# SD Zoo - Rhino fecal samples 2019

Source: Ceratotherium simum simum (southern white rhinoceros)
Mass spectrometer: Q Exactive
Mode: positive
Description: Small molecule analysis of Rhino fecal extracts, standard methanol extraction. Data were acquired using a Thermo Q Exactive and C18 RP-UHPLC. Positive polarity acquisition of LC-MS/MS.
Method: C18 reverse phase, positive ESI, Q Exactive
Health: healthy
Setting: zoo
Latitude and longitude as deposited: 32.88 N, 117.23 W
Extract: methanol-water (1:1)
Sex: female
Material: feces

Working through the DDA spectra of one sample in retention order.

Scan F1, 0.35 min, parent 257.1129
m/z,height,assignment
257.114,100,C11H17N2O5+ (precursor)
104.107,19,C5H14NO+ (loss of C6H3NO4)
70.065,18,C4H8N+ (loss of C7H9NO5)
141.066,16,C6H9N2O2+ (loss of C5H8O3)
84.081,10,C5H10N+ (loss of C6H7NO5)
156.065,9,C7H10NO3+ (loss of C4H7NO2)
116.070,9,C5H10NO2+ (loss of C6H7NO3)
211.107,9,C10H15N2O3+ (loss of CH2O2)
101.060,8,C5H9O2+ (loss of C6H8N2O3)
239.104,8,C11H15N2O4+ (loss of H2O)
87.044,7,C4H7O2+ (loss of C7H10N2O3)
152.071,7,C8H10NO2+ (loss of C3H7NO3)
194.081,6,C10H12NO3+ (loss of CH5NO2)
122.071,6,
102.055,6,C4H8NO2+ (loss of C7H9NO3)
55.055,5,C4H7+
96.045,5,C5H6NO+ (loss of C6H11NO4)
97.029,5,C5H5O2+ (loss of C6H12N2O3)
171.077,5,C7H11N2O3+ (loss of C4H6O2)
110.060,5,C6H8NO+ (loss of C5H9NO4)
168.066,5,C8H10NO3+ (loss of C3H7NO2)
124.039,5,C6H6NO2+ (loss of C5H11NO3)
Ion formula probably C11H17N2O5+. (p = 0.57)

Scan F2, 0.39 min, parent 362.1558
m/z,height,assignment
156.065,100,C7H10NO3+
344.145,85,C14H22N3O7+ (loss of H2O)
138.055,72,C7H8NO2+
287.124,52,C12H19N2O6+ (loss of C2H5NO2)
213.087,51,C9H13N2O4+ (loss of C5H11NO4)
136.062,44,
231.097,40,C9H15N2O5+ (loss of C5H9NO3)
269.113,36,C12H17N2O5+ (loss of C2H7NO3)
90.055,34,C3H8NO2+
112.076,29,C6H10NO+
110.060,27,C6H8NO+
76.040,26,C2H6NO2+
154.086,23,C8H12NO2+
228.087,17,C10H14NO5+ (loss of C4H10N2O3)
214.071,16,C9H12NO5+ (loss of C5H12N2O3)
273.108,16,C11H17N2O6+ (loss of C3H7NO2)
181.097,15,C9H13N2O2+ (loss of C5H11NO6)
285.109,14,C12H17N2O6+ (loss of C2H7NO2)
167.082,12,C8H11N2O2+ (loss of C6H13NO6)
196.061,12,C9H10NO4+ (loss of C5H14N2O4)
227.103,11,C10H15N2O4+ (loss of C4H9NO4)
84.081,10,C5H10N+
Likely formula C14H23N3O8 ([M+H]+, ion C14H24N3O8+). Likely class: Carboxylic acids and derivatives. (p = 0.96)

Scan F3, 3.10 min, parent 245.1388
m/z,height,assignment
125.096,100,C8H13O+ (loss of C4H8O4)
97.101,81,C7H13+ (loss of C5H8O5)
189.112,69,C9H17O4+ (loss of C3H4O)
245.138,44,C12H21O5+ (precursor)
55.055,28,C4H7+ (loss of C8H14O5)
107.086,26,C8H11+ (loss of C4H10O5)
57.034,23,C3H5O+ (loss of C9H16O4)
83.086,16,C6H11+ (loss of C6H10O5)
171.102,15,C9H15O3+ (loss of C3H6O2)
67.055,11,C5H7+ (loss of C7H14O5)
93.070,9,C7H9+ (loss of C5H12O5)
189.028,8,
79.054,8,C6H7+ (loss of C6H14O5)
69.034,8,C4H5O+ (loss of C8H16O4)
69.070,8,C5H9+ (loss of C7H12O5)
81.070,7,C6H9+ (loss of C6H12O5)
95.945,7,
67.965,7,
75.019,6,
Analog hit: Diethyl 2-methyl-3-oxosuccinate | CCOC(=O)C(=O)C(C)C(=O)OCC | [M+H]+ | delta +42.0470 | +C3H6. So [M+H]+ of C12H20O5. The formula is firmer than the structure.

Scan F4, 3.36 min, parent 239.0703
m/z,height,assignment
211.076,100,C14H11O2+ (loss of CO)
107.049,14,C7H7O+ (loss of C8H4O2)
212.079,9,
145.065,6,
183.081,5,C13H11O+ (loss of C2O2)
187.033,5,
54.931,3,
64.001,3,
Ion formula C15H11O3+; adduct and structure open. (p = 1.00)
